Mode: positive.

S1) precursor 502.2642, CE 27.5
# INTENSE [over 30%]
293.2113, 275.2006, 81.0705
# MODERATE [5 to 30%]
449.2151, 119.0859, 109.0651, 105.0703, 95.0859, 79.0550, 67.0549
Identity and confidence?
Likely formula C24H36O10 ([M+NH4]+, ion C24H40NO10+).
Peaks: 293.2113 C18H29O3+; 275.2006 C18H27O2+; 119.0859 C9H11+; 109.0651 C7H9O+; 105.0703 C8H9+; 95.0859 C7H11+; 81.0705 C6H9+; 79.0550 C6H7+; 67.0549 C5H7+

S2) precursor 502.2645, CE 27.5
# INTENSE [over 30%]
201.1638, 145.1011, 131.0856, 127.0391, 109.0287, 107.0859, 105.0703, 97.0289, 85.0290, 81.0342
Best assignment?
Ion formula C24H40NO10+; adduct and structure open.
Peaks: 201.1638 C15H21+; 145.1011 C11H13+; 131.0856 C10H11+; 127.0391 C6H7O3+; 109.0287 C6H5O2+; 107.0859 C8H11+; 105.0703 C8H9+; 97.0289 C5H5O2+; 85.0290 C4H5O2+; 81.0342 C5H5O+

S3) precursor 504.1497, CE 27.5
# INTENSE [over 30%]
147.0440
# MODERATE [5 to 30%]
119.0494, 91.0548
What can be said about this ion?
Ion formula C24H26NO11+; adduct and structure open. Likely class: Organooxygen compounds.
Peaks: 147.0440 C9H7O2+; 119.0494 C8H7O+; 91.0548 C7H7+

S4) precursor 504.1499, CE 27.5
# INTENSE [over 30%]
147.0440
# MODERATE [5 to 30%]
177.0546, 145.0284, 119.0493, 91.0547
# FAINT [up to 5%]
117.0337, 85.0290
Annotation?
Ion formula C24H26NO11+; adduct and structure open.
Peaks: 177.0546 C10H9O3+; 147.0440 C9H7O2+; 145.0284 C9H5O2+; 119.0493 C8H7O+; 117.0337 C8H5O+; 91.0547 C7H7+; 85.0290 C4H5O2+

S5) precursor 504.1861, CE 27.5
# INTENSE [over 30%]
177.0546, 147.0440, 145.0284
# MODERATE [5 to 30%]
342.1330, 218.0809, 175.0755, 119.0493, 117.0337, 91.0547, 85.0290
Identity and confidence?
Best ion formula, uncertain: C25H30NO10+.
Peaks: 342.1330 C19H20NO5+; 218.0809 C12H12NO3+; 177.0546 C10H9O3+; 175.0755 C11H11O2+; 147.0440 C9H7O2+; 145.0284 C9H5O2+; 119.0493 C8H7O+; 117.0337 C8H5O+; 91.0547 C7H7+; 85.0290 C4H5O2+

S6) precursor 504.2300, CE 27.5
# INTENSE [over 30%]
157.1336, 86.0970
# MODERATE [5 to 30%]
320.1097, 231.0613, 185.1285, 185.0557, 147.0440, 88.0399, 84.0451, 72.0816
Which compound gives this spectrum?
Likely formula C20H33N5O10 ([M+H]+, ion C20H34N5O10+).
Candidates for C20H33N5O10 [M+H]+, with the chance of each: CC(C)CC(NC(=O)C(C)N)C(=O)NC(CC(=O)O)C(=O)NC(CC(=O)O)C(=O)NC(C)C(=O)O (in silico) 0.12; other 0.88
Peaks: 320.1097 C11H18N3O8+; 231.0613 C8H11N2O6+; 185.1285 C9H17N2O2+; 185.0557 C7H9N2O4+; 157.1336 C8H17N2O+; 147.0440 C9H7O2+; 88.0399 C3H6NO2+; 86.0970 C5H12N+; 84.0451 C4H6NO+; 72.0816 C4H10N+

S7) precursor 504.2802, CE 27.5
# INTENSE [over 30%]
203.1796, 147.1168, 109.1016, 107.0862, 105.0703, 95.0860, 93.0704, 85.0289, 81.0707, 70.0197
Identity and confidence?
Ion formula C24H42NO10+; adduct and structure open.
Peaks: 203.1796 C15H23+; 147.1168 C11H15+; 109.1016 C8H13+; 107.0862 C8H11+; 105.0703 C8H9+; 95.0860 C7H11+; 93.0704 C7H9+; 85.0289 C4H5O2+; 81.0707 C6H9+

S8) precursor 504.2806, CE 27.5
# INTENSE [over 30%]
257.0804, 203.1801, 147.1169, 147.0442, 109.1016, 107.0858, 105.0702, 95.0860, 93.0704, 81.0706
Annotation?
Ion formula C24H42NO10+; adduct and structure open.
Peaks: 257.0804 C15H13O4+; 203.1801 C15H23+; 147.1169 C11H15+; 147.0442 C9H7O2+; 109.1016 C8H13+; 107.0858 C8H11+; 105.0702 C8H9+; 95.0860 C7H11+; 93.0704 C7H9+; 81.0706 C6H9+

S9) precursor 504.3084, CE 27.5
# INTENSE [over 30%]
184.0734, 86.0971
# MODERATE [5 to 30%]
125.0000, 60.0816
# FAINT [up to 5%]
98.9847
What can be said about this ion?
Level 3: LPC 17:3 | C25H46NO7P | [M+H]+.
Peaks: 184.0734 C5H15NO4P+; 125.0000 C2H6O4P+; 98.9847 H4O4P+; 86.0971 C5H12N+; 60.0816 C3H10N+

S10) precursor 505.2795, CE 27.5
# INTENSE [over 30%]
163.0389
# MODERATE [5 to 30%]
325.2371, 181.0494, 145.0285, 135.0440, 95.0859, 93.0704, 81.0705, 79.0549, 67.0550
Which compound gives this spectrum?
Ion formula C28H41O8+; adduct and structure open.
Peaks: 325.2371 C19H33O4+; 181.0494 C9H9O4+; 163.0389 C9H7O3+; 145.0285 C9H5O2+; 135.0440 C8H7O2+; 95.0859 C7H11+; 93.0704 C7H9+; 81.0705 C6H9+; 79.0549 C6H7+; 67.0550 C5H7+

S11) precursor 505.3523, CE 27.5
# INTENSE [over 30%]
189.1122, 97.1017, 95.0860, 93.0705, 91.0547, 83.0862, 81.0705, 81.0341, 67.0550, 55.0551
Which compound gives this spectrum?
Ion formula C30H49O6+; adduct and structure open.
Peaks: 189.1122 C9H17O4+; 97.1017 C7H13+; 95.0860 C7H11+; 93.0705 C7H9+; 91.0547 C7H7+; 83.0862 C6H11+; 81.0705 C6H9+; 81.0341 C5H5O+; 67.0550 C5H7+; 55.0551 C4H7+

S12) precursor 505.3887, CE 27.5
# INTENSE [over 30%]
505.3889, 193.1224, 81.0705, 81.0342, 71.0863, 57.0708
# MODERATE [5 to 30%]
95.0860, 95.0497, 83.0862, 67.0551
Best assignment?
Ion formula C31H53O5+; adduct and structure open.
Peaks: 505.3889 precursor; 193.1224 C12H17O2+; 95.0860 C7H11+; 95.0497 C6H7O+; 83.0862 C6H11+; 81.0705 C6H9+; 81.0342 C5H5O+; 71.0863 C5H11+; 67.0551 C5H7+; 57.0708 C4H9+

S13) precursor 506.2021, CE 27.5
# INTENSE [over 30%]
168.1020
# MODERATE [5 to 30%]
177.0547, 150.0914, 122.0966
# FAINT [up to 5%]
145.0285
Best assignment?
Best ion formula, uncertain: C25H32NO10+.
Peaks: 177.0547 C10H9O3+; 168.1020 C9H14NO2+; 150.0914 C9H12NO+; 145.0285 C9H5O2+; 122.0966 C8H12N+

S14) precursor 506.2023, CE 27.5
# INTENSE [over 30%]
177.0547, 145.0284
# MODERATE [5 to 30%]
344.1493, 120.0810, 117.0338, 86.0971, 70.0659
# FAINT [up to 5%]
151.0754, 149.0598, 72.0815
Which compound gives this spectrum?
Likely formula C25H31NO10 ([M+H]+, ion C25H32NO10+).
Candidates for C25H31NO10 [M+H]+, with the chance of each: Cimicifugamide, COc1cc(CCNC(=O)C=Cc2ccc(OC3OC(CO)C(O)C(O)C3O)c(OC)c2)ccc1O 0.28; COc1cc(C=CC(=O)NCCc2ccc(OC3OC(CO)C(O)C(O)C3O)c(OC)c2)ccc1O (in silico) 0.13; other 0.59
Peaks: 344.1493 C19H22NO5+; 177.0547 C10H9O3+; 151.0754 C9H11O2+; 149.0598 C9H9O2+; 145.0284 C9H5O2+; 120.0810 C8H10N+; 117.0338 C8H5O+; 86.0971 C5H12N+; 72.0815 C4H10N+; 70.0659 C4H8N+

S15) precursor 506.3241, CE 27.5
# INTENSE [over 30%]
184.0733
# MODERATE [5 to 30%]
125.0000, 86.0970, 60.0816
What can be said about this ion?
[M+H]+ of LPC 17:2, C25H48NO7P (rule-based lipid annotation).
Peaks: 184.0733 C5H15NO4P+; 125.0000 C2H6O4P+; 86.0970 C5H12N+; 60.0816 C3H10N+

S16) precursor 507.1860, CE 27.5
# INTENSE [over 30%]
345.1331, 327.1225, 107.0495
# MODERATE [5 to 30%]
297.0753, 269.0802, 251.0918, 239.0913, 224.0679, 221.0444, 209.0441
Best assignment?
Ion formula C25H31O11+; adduct and structure open.
Peaks: 345.1331 C19H21O6+; 327.1225 C19H19O5+; 297.0753 C17H13O5+; 269.0802 C16H13O4+; 251.0918 C13H15O5+; 239.0913 C12H15O5+; 221.0444 C11H9O5+; 209.0441 C10H9O5+; 107.0495 C7H7O+

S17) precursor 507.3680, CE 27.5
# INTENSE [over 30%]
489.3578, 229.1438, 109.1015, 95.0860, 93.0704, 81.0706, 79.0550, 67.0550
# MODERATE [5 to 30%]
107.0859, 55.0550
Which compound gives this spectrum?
Ion formula C30H51O6+; adduct and structure open.
Peaks: 489.3578 C30H49O5+; 229.1438 C12H21O4+; 109.1015 C8H13+; 107.0859 C8H11+; 95.0860 C7H11+; 93.0704 C7H9+; 81.0706 C6H9+; 79.0550 C6H7+; 67.0550 C5H7+; 55.0550 C4H7+

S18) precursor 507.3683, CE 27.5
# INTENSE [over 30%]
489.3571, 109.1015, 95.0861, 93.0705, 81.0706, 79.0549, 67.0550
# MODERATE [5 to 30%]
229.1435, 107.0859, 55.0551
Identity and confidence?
Ion formula C30H51O6+; adduct and structure open.
Peaks: 489.3571 C30H49O5+; 229.1435 C12H21O4+; 109.1015 C8H13+; 107.0859 C8H11+; 95.0861 C7H11+; 93.0705 C7H9+; 81.0706 C6H9+; 79.0549 C6H7+; 67.0550 C5H7+; 55.0551 C4H7+

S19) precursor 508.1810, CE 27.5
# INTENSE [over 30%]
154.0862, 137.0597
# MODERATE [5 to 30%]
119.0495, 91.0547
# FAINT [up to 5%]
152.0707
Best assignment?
Best ion formula, uncertain: C24H30NO11+.
Peaks: 154.0862 C8H12NO2+; 152.0707 C8H10NO2+; 137.0597 C8H9O2+; 119.0495 C8H7O+; 91.0547 C7H7+

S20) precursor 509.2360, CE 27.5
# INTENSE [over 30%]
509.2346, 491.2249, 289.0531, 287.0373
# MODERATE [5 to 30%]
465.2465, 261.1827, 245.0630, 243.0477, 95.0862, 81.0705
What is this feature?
Likely formula C24H38O10 ([M+Na]+, ion C24H38NaO10+).
Peaks: 509.2346 precursor; 491.2249 C24H36NaO9+; 465.2465 C23H38NaO8+; 289.0531 C9H14NaO9+; 287.0373 C9H12NaO9+; 261.1827 C15H26NaO2+; 245.0630 C8H14NaO7+; 243.0477 C8H12NaO7+; 95.0862 C7H11+; 81.0705 C6H9+

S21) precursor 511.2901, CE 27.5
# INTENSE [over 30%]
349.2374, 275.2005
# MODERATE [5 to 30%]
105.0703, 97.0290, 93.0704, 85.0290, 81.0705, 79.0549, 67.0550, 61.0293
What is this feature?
Best ion formula, uncertain: C27H43O9+.
Peaks: 349.2374 C21H33O4+; 275.2005 C18H27O2+; 105.0703 C8H9+; 97.0290 C5H5O2+; 93.0704 C7H9+; 85.0290 C4H5O2+; 81.0705 C6H9+; 79.0549 C6H7+; 67.0550 C5H7+; 61.0293 C2H5O2+

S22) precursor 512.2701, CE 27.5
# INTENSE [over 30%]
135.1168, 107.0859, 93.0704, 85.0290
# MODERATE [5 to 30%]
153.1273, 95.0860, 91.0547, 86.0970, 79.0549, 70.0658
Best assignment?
Likely formula C22H38O12 ([M+NH4]+, ion C22H42NO12+).
Peaks: 153.1273 C10H17O+; 135.1168 C10H15+; 107.0859 C8H11+; 95.0860 C7H11+; 93.0704 C7H9+; 91.0547 C7H7+; 85.0290 C4H5O2+; 79.0549 C6H7+

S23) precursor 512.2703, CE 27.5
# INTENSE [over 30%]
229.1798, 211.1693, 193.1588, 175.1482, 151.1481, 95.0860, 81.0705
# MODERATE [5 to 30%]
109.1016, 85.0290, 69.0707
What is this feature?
Likely formula C22H38O12 ([M+NH4]+, ion C22H42NO12+).
Peaks: 229.1798 C13H25O3+; 211.1693 C13H23O2+; 193.1588 C13H21O+; 175.1482 C13H19+; 151.1481 C11H19+; 109.1016 C8H13+; 95.0860 C7H11+; 85.0290 C4H5O2+; 81.0705 C6H9+; 69.0707 C5H9+

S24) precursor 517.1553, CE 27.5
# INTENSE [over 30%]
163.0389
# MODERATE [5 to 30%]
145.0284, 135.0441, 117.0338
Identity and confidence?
Ion formula C22H29O14+; adduct and structure open.
Peaks: 163.0389 C9H7O3+; 145.0284 C9H5O2+; 135.0441 C8H7O2+; 117.0338 C8H5O+

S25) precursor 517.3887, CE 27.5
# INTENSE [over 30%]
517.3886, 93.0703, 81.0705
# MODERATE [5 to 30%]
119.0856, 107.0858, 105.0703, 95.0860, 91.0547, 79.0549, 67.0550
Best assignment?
Ion formula C32H53O5+; adduct and structure open.
Peaks: 517.3886 precursor; 119.0856 C9H11+; 107.0858 C8H11+; 105.0703 C8H9+; 95.0860 C7H11+; 93.0703 C7H9+; 91.0547 C7H7+; 81.0705 C6H9+; 79.0549 C6H7+; 67.0550 C5H7+

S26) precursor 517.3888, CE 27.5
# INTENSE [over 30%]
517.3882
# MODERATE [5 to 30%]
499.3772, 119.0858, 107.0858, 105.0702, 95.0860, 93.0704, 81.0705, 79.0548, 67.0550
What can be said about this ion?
Ion formula C32H53O5+; adduct and structure open.
Peaks: 517.3882 precursor; 119.0858 C9H11+; 107.0858 C8H11+; 105.0702 C8H9+; 95.0860 C7H11+; 93.0704 C7H9+; 81.0705 C6H9+; 79.0548 C6H7+; 67.0550 C5H7+

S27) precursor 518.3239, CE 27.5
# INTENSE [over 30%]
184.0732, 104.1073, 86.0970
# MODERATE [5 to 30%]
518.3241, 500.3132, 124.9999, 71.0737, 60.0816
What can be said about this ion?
Fragments are those of a lysophosphatidylcholine. Mass fits LPC 18:3, C26H48NO7P, as [M+H]+.
Peaks: 518.3241 precursor; 500.3132 C26H47NO6P+; 184.0732 C5H15NO4P+; 124.9999 C2H6O4P+; 104.1073 C5H14NO+; 86.0970 C5H12N+; 60.0816 C3H10N+

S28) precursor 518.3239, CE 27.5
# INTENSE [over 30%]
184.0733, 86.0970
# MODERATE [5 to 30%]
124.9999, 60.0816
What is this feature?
Level 3: LPC 18:3 | C26H48NO7P | [M+H]+.
Peaks: 184.0733 C5H15NO4P+; 124.9999 C2H6O4P+; 86.0970 C5H12N+; 60.0816 C3H10N+

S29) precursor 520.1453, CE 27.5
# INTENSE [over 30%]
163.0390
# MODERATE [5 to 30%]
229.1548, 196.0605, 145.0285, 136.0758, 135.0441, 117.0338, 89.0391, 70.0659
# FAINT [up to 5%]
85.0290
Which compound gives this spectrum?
Ion formula C24H26NO12+; adduct and structure open.
Peaks: 196.0605 C9H10NO4+; 163.0390 C9H7O3+; 145.0285 C9H5O2+; 136.0758 C8H10NO+; 135.0441 C8H7O2+; 117.0338 C8H5O+; 89.0391 C7H5+; 85.0290 C4H5O2+; 70.0659 C4H8N+

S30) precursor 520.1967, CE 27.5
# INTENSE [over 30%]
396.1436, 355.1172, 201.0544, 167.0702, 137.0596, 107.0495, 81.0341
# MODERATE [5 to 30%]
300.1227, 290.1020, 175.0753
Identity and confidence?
Best ion formula, uncertain: C29H30NO8+.
Peaks: 396.1436 C22H22NO6+; 355.1172 C20H19O6+; 300.1227 C17H18NO4+; 290.1020 C15H16NO5+; 201.0544 C12H9O3+; 175.0753 C11H11O2+; 167.0702 C9H11O3+; 137.0596 C8H9O2+; 107.0495 C7H7O+; 81.0341 C5H5O+

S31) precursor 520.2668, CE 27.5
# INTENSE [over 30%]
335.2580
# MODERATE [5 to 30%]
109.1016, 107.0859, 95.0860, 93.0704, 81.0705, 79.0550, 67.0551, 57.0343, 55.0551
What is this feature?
Ion formula C24H43NO9P+; adduct and structure open. Likely class: Glycerophospholipids.
Peaks: 335.2580 C21H35O3+; 109.1016 C8H13+; 107.0859 C8H11+; 95.0860 C7H11+; 93.0704 C7H9+; 81.0705 C6H9+; 79.0550 C6H7+; 67.0551 C5H7+; 57.0343 C3H5O+; 55.0551 C4H7+

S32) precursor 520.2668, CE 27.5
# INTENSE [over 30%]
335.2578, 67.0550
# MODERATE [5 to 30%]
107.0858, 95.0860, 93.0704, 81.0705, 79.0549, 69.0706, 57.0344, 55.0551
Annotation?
Ion formula C24H43NO9P+; adduct and structure open.
Peaks: 335.2578 C21H35O3+; 107.0858 C8H11+; 95.0860 C7H11+; 93.0704 C7H9+; 81.0705 C6H9+; 79.0549 C6H7+; 69.0706 C5H9+; 67.0550 C5H7+; 57.0344 C3H5O+; 55.0551 C4H7+

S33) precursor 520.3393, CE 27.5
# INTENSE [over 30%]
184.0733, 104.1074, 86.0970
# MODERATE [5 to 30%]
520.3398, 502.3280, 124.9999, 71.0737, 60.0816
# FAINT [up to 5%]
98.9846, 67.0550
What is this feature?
Lipid: LPC 18:2 (C26H50NO7P, [M+H]+).
Peaks: 520.3398 precursor; 184.0733 C5H15NO4P+; 124.9999 C2H6O4P+; 104.1074 C5H14NO+; 98.9846 H4O4P+; 86.0970 C5H12N+; 67.0550 C5H7+; 60.0816 C3H10N+

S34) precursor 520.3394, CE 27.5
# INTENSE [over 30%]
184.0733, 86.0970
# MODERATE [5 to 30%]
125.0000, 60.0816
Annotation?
[M+H]+ of LPC 18:2, C26H50NO7P (rule-based lipid annotation).
Peaks: 184.0733 C5H15NO4P+; 125.0000 C2H6O4P+; 86.0970 C5H12N+; 60.0816 C3H10N+

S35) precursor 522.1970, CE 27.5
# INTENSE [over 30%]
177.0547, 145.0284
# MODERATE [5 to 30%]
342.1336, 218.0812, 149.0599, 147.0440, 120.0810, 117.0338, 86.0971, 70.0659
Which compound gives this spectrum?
Likely formula C25H31NO11 ([M+H]+, ion C25H32NO11+).
Candidates for C25H31NO11 [M+H]+, with the chance of each: COc1cc(C=CC(=O)NCC(OC2OC(CO)C(O)C(O)C2O)c2ccc(O)c(OC)c2)ccc1O (in silico) 0.12; other 0.88
Peaks: 342.1336 C19H20NO5+; 218.0812 C12H12NO3+; 177.0547 C10H9O3+; 149.0599 C9H9O2+; 147.0440 C9H7O2+; 145.0284 C9H5O2+; 120.0810 C8H10N+; 117.0338 C8H5O+; 86.0971 C5H12N+; 70.0659 C4H8N+

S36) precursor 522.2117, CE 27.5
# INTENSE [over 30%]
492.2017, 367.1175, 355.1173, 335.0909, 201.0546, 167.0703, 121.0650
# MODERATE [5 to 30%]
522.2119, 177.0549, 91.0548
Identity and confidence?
Likely formula C29H31NO8 ([M+H]+, ion C29H32NO8+).
Candidates for C29H31NO8 [M+H]+, with the chance of each: COc1cc(C2Oc3c(OC)cc(C=CC(=O)NCCc4ccc(O)cc4)cc3C2CO)cc(OC)c1O (in silico) 0.22; other 0.78
Peaks: 522.2119 precursor; 492.2017 C28H30NO7+; 367.1175 C21H19O6+; 355.1173 C20H19O6+; 335.0909 C20H15O5+; 201.0546 C12H9O3+; 177.0549 C10H9O3+; 167.0703 C9H11O3+; 121.0650 C8H9O+; 91.0548 C7H7+

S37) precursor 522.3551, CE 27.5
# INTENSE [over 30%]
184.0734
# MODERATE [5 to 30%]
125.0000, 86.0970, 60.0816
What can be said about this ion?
[M+H]+ of LPC 18:1, C26H52NO7P (rule-based lipid annotation).
Peaks: 184.0734 C5H15NO4P+; 125.0000 C2H6O4P+; 86.0970 C5H12N+; 60.0816 C3H10N+

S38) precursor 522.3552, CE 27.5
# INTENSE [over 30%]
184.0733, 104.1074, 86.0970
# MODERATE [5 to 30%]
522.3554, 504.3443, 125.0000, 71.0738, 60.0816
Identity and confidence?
Level 3: LPC 18:1 | C26H52NO7P | [M+H]+.
Peaks: 522.3554 precursor; 504.3443 C26H51NO6P+; 184.0733 C5H15NO4P+; 125.0000 C2H6O4P+; 104.1074 C5H14NO+; 86.0970 C5H12N+; 60.0816 C3H10N+

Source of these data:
Species named by the depositors: Portulaca oleracea
Mass spectrometer: Q Exactive
Data set: Reference metabolome of Portulaca oleracea, several tissues, redundant spectra removed
